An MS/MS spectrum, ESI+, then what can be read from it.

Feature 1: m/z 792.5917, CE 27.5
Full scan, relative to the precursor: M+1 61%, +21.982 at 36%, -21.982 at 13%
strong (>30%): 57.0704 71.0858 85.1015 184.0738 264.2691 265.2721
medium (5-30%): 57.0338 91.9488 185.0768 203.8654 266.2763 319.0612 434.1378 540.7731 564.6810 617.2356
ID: Level 3: PC O-38:6 | C46H82NO7P | [M+H]+. tR 13.5 min.
Assigned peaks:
- 264.2691: C18H34N+
- 184.0738: C5H15NO4P+
- 85.1015: C6H13+
- 71.0858: C5H11+
- 57.0704: C4H9+
- 57.0338: C3H5O+

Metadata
Organism or sample type: Mus musculus
Instrument: Thermo Q Exactive Orbitrap
Material: blood plasma
Treatment: dimethyl fumarate
Medium: control diet
Run details: sample source: Plasma
Title: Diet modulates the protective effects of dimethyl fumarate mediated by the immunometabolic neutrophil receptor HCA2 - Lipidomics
